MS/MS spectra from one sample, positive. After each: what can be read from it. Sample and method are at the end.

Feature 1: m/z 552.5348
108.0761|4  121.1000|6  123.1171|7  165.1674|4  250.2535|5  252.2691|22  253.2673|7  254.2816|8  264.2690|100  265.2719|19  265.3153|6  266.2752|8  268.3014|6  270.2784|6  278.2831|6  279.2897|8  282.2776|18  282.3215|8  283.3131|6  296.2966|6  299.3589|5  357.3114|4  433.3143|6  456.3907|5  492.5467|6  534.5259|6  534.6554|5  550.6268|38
[M+H]+ of Cer 18:1;O2/17:0, C35H69NO3 (rule-based lipid annotation). Double-bond positions are not determined. RT 629 s.
Fragment ions: 121.1000 = C9H13+; 123.1171 = C9H15+; 250.2535 = C17H32N+; 252.2691 = C17H34N+; 264.2690 = C18H34N+; 268.3014 = C18H38N+; 270.2784 = C17H36NO+; 278.2831 = C19H36N+; 282.2776 = C18H36NO+; 534.5259 = C35H68NO2+ (H2O lost)

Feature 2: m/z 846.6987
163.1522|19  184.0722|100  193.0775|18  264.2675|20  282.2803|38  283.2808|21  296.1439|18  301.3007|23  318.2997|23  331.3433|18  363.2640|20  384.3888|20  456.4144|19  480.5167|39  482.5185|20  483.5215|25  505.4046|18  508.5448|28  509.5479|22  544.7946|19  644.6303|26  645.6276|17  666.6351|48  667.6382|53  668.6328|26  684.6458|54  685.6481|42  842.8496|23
Level 3: PC 40:0 | C48H96NO8P | [M+H]+. Only the total of carbons and double bonds is known. RT 750 s.
Fragment ions: 264.2675 = C18H34N+; 282.2803 = C18H36NO+; 318.2997 = C18H40NO3+; 363.2640 = C19H40O4P+; 508.5448 = C34H70NO+; 644.6303 = C43H82NO2+; 645.6276 = C40H86O3P+; 666.6351 = C42H84NO4+; 667.6382 = C46H83O2+; 668.6328 = C45H82NO2+; 684.6458 = C42H86NO5+; 685.6481 = C46H85O3+

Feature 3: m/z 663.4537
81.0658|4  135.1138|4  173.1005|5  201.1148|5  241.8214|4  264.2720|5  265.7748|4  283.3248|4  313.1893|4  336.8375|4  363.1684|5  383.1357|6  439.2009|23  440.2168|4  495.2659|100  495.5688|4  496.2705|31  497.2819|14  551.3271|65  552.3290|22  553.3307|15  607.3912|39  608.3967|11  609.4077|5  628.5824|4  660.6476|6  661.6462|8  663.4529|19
C42H63O4P, [M+H]+: Tris(2,4-di-tert-butylphenyl)phosphate or an isomer (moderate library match). c1(C(C)(C)C)ccc(OP(=O)(Oc2ccc(C(C)(C)C)cc2C(C)(C)C)Oc2ccc(C(C)(C)C)cc2C(C)(C)C)c(C(C)(C)C)c1. Belongs to Organic acids and derivatives > Organic phosphoric acids and derivatives. RT 637 s.
Fragment ions: 439.2009 = C26H32O4P+; 495.2659 = C30H40O4P+; 551.3271 = C34H48O4P+; 607.3912 = C38H56O4P+ (C4H8 lost); 663.4529 = C42H64O4P+ precursor

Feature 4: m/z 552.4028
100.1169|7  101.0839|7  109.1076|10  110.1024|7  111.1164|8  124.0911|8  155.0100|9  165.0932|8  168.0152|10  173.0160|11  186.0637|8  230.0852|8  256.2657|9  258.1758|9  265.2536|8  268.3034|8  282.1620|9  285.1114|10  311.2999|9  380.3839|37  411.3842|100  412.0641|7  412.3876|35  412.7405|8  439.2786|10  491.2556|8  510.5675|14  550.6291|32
Fragments are those of a lysophosphatidylethanolamine. Mass fits LPE 23:0, C28H58NO7P, as [M+H]+. The spectrum gives chain length, not branching or attachment site. RT 567 s.
Fragment ions: 111.1164 = C8H15+; 155.0100 = C3H8O5P+; 265.2536 = C18H33O+; 411.3842 = C26H51O3+; 439.2786 = C21H44O7P+

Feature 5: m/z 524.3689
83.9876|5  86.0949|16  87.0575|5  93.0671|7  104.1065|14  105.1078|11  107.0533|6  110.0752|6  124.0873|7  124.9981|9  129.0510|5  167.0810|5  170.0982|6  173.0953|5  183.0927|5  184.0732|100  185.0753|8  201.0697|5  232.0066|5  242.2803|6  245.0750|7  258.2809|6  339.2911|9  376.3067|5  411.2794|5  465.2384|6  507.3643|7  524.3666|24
Lipid: LPC 18:0 (C26H54NO7P, [M+H]+). RT 431 s.
Fragment ions: 104.1065 = C5H14NO+; 173.0953 = C12H13O+; 524.3666 = C26H55NO7P+ precursor

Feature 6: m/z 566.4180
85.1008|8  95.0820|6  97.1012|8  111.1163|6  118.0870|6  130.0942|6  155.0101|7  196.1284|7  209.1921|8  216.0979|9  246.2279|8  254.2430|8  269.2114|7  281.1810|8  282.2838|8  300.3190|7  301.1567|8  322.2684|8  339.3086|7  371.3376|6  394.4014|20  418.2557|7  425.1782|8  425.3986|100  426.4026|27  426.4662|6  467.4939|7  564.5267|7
Lipid: LPE 24:0 (C29H60NO7P, [M+H]+). RT 592 s.
Fragment ions: 85.1008 = C6H13+; 97.1012 = C7H13+; 111.1163 = C8H15+; 118.0870 = C5H12NO2+; 155.0101 = C3H8O5P+; 216.0979 = C6H19NO5P+; 269.2114 = C16H29O3+; 394.4014 = C26H52NO+; 425.3986 = C27H53O3+; 426.4662 = C28H60NO+

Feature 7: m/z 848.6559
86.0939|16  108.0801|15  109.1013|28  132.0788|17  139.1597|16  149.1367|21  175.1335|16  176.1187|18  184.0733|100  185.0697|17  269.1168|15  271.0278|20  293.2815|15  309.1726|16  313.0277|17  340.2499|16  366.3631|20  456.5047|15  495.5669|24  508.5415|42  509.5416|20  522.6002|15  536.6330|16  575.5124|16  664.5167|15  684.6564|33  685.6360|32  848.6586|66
Lipid: PC O-42:6 (C50H90NO7P, [M+H]+). RT 783 s.
Fragment ions: 108.0801 = C7H10N+; 109.1013 = C8H13+; 175.1335 = C9H19O3+; 269.1168 = C17H17O3+; 309.1726 = C20H23NO2+•; 340.2499 = C19H34NO4+; 508.5415 = C34H70NO+; 848.6586 = C50H91NO7P+ precursor

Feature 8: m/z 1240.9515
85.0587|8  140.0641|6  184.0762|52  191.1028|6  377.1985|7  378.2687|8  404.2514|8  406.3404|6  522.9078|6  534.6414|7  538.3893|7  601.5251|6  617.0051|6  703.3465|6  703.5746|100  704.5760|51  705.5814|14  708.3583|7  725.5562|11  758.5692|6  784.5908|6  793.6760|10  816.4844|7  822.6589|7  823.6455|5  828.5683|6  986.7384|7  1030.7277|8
No confident match or formula. RT 539 s.

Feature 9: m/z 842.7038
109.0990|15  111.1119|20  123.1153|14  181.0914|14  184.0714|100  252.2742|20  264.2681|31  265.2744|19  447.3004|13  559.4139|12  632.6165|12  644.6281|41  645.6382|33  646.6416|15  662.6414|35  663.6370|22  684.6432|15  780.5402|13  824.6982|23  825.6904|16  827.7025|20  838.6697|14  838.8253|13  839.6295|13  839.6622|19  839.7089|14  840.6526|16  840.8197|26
Precursor ion composition C49H97NO7P+; no structure assigned. RT 730 s.
Fragment ions: 264.2681 = C18H34N+; 447.3004 = C27H44O3P+; 559.4139 = C31H60O6P+; 662.6414 = C43H84NO3+; 684.6432 = C42H87NO3P+

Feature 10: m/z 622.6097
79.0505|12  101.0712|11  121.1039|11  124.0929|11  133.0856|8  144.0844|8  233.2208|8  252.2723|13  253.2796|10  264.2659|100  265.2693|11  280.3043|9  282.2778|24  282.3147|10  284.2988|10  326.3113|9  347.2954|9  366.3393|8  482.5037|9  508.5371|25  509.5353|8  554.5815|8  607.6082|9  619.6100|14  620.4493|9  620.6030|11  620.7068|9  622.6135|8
Cer 18:1;O2/22:0, C40H79NO3, [M+H]+; ceramide by its class-specific fragments. RT 745 s.
Fragment ions: 282.2778 = C18H36NO+; 282.3147 = C19H40N+; 622.6135 = C40H80NO3+ precursor

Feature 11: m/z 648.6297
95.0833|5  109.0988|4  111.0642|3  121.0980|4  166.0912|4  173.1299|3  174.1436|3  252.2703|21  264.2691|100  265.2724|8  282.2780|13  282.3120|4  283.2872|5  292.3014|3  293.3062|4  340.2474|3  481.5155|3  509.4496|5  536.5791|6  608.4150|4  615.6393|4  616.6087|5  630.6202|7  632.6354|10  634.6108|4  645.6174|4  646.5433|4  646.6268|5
ceramide; Cer 18:1;O2/24:1; C42H81NO3; [M+H]+. RT 737 s.
Fragment ions: 264.2691 = C18H34N+; 282.2780 = C18H36NO+; 536.5791 = C36H74NO+; 630.6202 = C42H80NO2+ (H2O lost); 634.6108 = C41H80NO3+ (CH2 lost)

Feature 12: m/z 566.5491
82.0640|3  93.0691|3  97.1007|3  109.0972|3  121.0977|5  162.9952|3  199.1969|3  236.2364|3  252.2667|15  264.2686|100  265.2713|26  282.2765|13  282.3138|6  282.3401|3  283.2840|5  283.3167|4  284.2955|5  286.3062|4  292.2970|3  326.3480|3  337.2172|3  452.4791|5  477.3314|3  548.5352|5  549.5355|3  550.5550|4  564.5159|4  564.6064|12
ceramide; Cer 18:1;O2/18:0; C36H71NO3; [M+H]+. RT 710 s.
Fragment ions: 252.2667 = C17H34N+; 264.2686 = C18H34N+; 282.3138 = C19H40N+; 284.2955 = C18H38NO+; 452.4791 = C30H62NO+

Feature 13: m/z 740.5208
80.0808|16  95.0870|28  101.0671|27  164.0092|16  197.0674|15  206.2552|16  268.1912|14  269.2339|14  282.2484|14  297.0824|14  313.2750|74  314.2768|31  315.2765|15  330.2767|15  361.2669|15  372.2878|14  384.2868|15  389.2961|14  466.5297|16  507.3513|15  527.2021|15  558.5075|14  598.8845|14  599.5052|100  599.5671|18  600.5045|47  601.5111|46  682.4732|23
The ion is C41H75NO8P+. Class: Glycerophospholipids. (p = 0.99). RT 517 s.
Fragment ions: 197.0674 = C9H11NO4+•; 268.1912 = C15H26NO3+; 313.2750 = C19H37O3+; 372.2878 = C24H38NO2+; 558.5075 = C33H68NO5+; 599.5052 = C39H67O4+

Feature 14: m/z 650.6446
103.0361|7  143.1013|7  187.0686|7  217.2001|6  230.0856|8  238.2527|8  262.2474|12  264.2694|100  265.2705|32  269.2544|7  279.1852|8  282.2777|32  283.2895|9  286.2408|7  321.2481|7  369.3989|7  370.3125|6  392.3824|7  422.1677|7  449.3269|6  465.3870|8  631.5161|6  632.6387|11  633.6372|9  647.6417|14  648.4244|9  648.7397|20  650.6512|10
Fragments are those of a ceramide. Mass fits Cer 18:1;O2/24:0, C42H83NO3, as [M+H]+. Double-bond positions are not determined. RT 677 s.
Fragment ions: 238.2527 = C16H32N+; 264.2694 = C18H34N+; 282.2777 = C18H36NO+; 650.6512 = C42H84NO3+ precursor

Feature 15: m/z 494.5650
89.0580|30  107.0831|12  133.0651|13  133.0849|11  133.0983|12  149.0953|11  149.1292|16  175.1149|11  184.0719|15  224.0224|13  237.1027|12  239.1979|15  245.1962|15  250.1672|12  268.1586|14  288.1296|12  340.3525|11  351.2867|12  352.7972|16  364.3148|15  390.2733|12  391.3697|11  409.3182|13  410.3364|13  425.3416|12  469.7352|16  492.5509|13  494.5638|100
No confident match or formula. RT 499 s.

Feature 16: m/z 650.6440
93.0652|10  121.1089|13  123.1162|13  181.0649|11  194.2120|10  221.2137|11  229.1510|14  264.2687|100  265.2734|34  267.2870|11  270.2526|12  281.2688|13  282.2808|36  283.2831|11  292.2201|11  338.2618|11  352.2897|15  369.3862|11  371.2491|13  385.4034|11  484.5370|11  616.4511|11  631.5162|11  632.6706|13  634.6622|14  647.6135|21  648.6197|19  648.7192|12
Lipid: Cer 18:1;O2/24:0 (C42H83NO3, [M+H]+). RT 655 s.
Fragment ions: 123.1162 = C9H15+; 264.2687 = C18H34N+; 385.4034 = C25H53O2+

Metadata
Organism listed for the study: Pseudomonas aeruginosa group
Mass spectrometer: maXis
Material: sputum culture in artificial CF medium
Setting: pH 6
Title: WinCF pH Experiments
Repository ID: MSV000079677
